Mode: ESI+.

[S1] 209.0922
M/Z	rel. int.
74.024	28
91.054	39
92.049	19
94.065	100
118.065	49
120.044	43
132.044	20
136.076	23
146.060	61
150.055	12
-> Assigned ions: 146.060 C9H8NO+, 120.044 C7H6NO+, 118.065 C8H8N+, 94.065 C6H8N+, 91.054 C7H7+, 74.024 C2H4NO2+. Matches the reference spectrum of Kynurenine. Formula C10H12N2O3, ion [M+H]+, structure Nc1ccccc1C(=O)CC(N)C(=O)O. Isomers are not excluded. (Organic oxygen compounds / Organooxygen compounds). Elutes at 12.8 min.

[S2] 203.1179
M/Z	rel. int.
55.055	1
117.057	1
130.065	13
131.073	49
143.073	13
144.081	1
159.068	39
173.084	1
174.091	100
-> Characteristic ions: 130.065 indolylmethyl (quinolinium). [M+H]+, C12H14N2O, COc1ccc2[nH]c3c(c2c1)CCNC3, Pinoline [level 2]. Compound class: Indoles and derivatives. Elutes at 12.6 min.

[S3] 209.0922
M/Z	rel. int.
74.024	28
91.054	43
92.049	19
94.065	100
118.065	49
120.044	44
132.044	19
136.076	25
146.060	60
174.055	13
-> Main product ions: 146.060 C9H8NO+, 120.044 C7H6NO+, 118.065 C8H8N+, 94.065 C6H8N+. C10H12N2O3, seen as [M+H]+. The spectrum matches Kynurenine, Nc1ccccc1C(=O)CC(N)C(=O)O (MSI level 2). Compound class: Organic oxygen compounds > Organooxygen compounds. Elutes at 12.2 min.

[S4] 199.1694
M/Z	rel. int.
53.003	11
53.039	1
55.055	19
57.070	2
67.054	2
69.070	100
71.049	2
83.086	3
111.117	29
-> Not annotated. Elutes at 21.9 min.

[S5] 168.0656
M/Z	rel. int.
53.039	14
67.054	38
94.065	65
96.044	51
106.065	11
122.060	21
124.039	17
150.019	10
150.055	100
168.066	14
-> Losses: H2O (water) to 150.055. [M+H]+ of C8H9NO3. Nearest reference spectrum Pyridoxal, Cc1ncc(CO)c(C=O)c1O; the fit is partial, so an isomer is as likely. Compound class: Organoheterocyclic compounds > Pyridines and derivatives. Elutes at 12.0 min.

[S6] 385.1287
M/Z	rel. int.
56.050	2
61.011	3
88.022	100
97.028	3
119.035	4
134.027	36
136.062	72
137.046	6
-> Fragments: 136.062 C5H6N5+, 134.027 C4H8NO2S+, 119.035 C5H3N4+, 97.028 C5H5O2+, 88.022 C3H6NS+, 56.050 C3H6N+. C14H20N6O5S, seen as [M+H]+. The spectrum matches S-adenosylhomocysteine, OC1C(CSCCC(N)C(=O)O)OC(n2cnc3c(N)ncnc32)C1O (MSI level 2). A positional isomer or stereoisomer could give the same spectrum. (Nucleosides, nucleotides, and analogues / 5-deoxyribonucleosides). Elutes at 19.9 min.

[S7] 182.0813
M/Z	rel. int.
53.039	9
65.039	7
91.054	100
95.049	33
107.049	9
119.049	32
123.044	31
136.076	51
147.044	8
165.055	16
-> Assigned ions: 136.076 C8H10NO+, 95.049 C6H7O+, 91.054 C7H7+. [M+H]+ of Tyrosine (C9H11NO3); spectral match. c1(O)ccc(CC(N)C(=O)O)cc1. (Organic acids and derivatives / Carboxylic acids and derivatives). Elutes at 14.7 min.

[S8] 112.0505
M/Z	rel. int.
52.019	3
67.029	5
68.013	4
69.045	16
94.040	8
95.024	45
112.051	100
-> Peaks explained: 95.024 C4H3N2O+, 94.040 C4H4N3+, 69.045 C3H5N2+. Neutral formula C4H5N3O ([M+H]+); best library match Cytosine, SMILES Nc1ccnc(=O)[nH]1. (Diazines). Elutes at 18.1 min.

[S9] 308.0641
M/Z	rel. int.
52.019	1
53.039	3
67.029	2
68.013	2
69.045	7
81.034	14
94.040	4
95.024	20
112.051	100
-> Peaks explained: 112.051 C4H6N3O+, 95.024 C4H3N2O+, 94.040 C4H4N3+, 81.034 C5H5O+, 69.045 C3H5N2+, 53.039 C4H5+. [M+H]+, C9H14N3O7P, O=P(O)(O)OCC1OC(n2ccc(N)nc2=O)CC1O, 2'-deoxycytidine 5'-monophosphate [level 2] Isomers are not excluded. Compound class: Pyrimidine nucleotides. Elutes at 18.4 min.

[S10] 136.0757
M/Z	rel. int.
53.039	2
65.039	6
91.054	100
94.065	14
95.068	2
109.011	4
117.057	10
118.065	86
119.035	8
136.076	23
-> Losses: H2O (water) to 118.065. [M+H]+ of 2-Aminoacetophenone (C8H9NO); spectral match. NCC(=O)c1ccccc1 The isomer 2'-Aminoacetophenone (CC(=O)c1ccccc1N) fits about as well. Class: Organooxygen compounds. Elutes at 12.4 min.

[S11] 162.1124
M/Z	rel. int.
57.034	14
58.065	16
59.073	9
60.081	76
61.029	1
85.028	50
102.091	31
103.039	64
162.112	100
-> Neutral losses: C3H9N (trimethylamine) to 103.039. Marker ions: 60.081 protonated trimethylamine. Level 2: Carnitine | C7H15NO3 | [M+H]+ | C[N+](C)(C)CC(O)CC(=O)[O-] A positional isomer or stereoisomer could give the same spectrum. Class: Organonitrogen compounds. Elutes at 16.5 min.

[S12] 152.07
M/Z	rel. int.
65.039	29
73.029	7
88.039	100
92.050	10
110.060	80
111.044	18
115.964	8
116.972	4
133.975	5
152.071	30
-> Fragments: 111.044 C6H7O2+, 110.060 C6H8NO+, 88.039 C3H6NO2+, 65.039 C5H5+. C8H10NO2+ fits the precursor and fragments; [M+H]+ of C8H9NO2. Structure not assigned. Elutes at 17.0 min.

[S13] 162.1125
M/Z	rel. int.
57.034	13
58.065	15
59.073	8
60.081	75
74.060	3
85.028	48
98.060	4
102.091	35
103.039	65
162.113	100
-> Neutral losses: C3H9N (trimethylamine) to 103.039. Characteristic ions: 60.081 protonated trimethylamine. [M+H]+ of Carnitine (C7H15NO3); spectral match. C[N+](C)(C)CC(O)CC(=O)[O-]. Belongs to Organonitrogen compounds. Elutes at 17.2 min.

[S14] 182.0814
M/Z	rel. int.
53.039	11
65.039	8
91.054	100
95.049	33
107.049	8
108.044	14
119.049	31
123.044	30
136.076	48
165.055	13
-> Peaks explained: 136.076 C8H10NO+, 91.054 C7H7+. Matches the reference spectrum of Tyrosine. Formula C9H11NO3, ion [M+H]+, structure c1cc(O)ccc1CC(N)C(=O)O. Class: Organic acids and derivatives / Carboxylic acids and derivatives. Elutes at 14.1 min.

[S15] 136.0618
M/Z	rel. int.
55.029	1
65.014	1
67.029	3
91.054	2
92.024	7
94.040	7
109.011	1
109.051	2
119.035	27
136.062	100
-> Losses: H3N (ammonia) to 119.035, CHN (hydrogen cyanide) to 109.051. Level 2: Adenine | C5H5N5 | [M+H]+ | Nc1ncnc2[nH]cnc12. Belongs to Imidazopyrimidines. Elutes at 11.7 min.

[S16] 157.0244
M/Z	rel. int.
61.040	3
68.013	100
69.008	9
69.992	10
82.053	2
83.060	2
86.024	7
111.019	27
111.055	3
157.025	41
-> Peaks explained: 111.019 C4H3N2O2+, 68.013 C3H2NO+. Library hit: Orotic acid; C5H4N2O4; [M+H]+; O=C(O)c1cc(=O)[nH]c(=O)[nH]1. Compound class: Organoheterocyclic compounds > Diazines. Elutes at 12.9 min.

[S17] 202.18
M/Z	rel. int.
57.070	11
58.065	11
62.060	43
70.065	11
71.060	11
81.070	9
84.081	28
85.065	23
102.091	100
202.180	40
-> Marker ions: 84.081 tetrahydropyridinium (piperidine type). C11H23NO2, seen as [M+H]+. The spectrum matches 4-Hydroxy-1-(2-hydroxyethyl)-2,2,6,6-tetramethylpiperidine, CC1(C)CC(O)CC(C)(C)N1CCO (MSI level 2). Elutes at 14.9 min.

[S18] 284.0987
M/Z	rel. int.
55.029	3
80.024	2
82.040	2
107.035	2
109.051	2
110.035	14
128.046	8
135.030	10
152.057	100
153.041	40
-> Main product ions: 153.041 C5H5N4O2+, 152.057 C5H6N5O+. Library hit: Guanosine; C10H13N5O5; [M+H]+; Nc1nc2c(ncn2C2OC(CO)C(O)C2O)c(=O)[nH]1. Isomers are not excluded. (Nucleosides, nucleotides, and analogues > Purine nucleosides). Elutes at 12.1 min.

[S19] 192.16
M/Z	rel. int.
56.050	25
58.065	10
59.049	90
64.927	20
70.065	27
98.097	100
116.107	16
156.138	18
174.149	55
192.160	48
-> C9H21NO3, [M+H]+: Triisopropanolamine or an isomer (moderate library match). CC(O)CN(CC(C)O)CC(C)O. Elutes at 14.3 min.

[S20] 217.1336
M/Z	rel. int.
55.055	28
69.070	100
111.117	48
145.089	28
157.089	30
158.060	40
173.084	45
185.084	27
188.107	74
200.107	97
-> Main product ions: 200.107 C13H14NO+, 188.107 C12H14NO+, 158.060 C10H8NO+, 69.070 C5H9+, 55.055 C4H7+. Level 4: C13H16N2O | [M+H]+. Elutes at 11.9 min.

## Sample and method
Instrument: Q Exactive
Study design: Reference metabolite standards were measured by pHILIC and HILIC LC-MS and MS/MS for metabolite identification. Standards were split into three mixtures to limit solubility, co-elution and isomer problems.
Method: MS/MS fragmentation, positive mode
Material: metabolite standard mixture 2 (amino acids, organic acids, sugars, lactones, carnitine, choline)
Run type: standard
Study: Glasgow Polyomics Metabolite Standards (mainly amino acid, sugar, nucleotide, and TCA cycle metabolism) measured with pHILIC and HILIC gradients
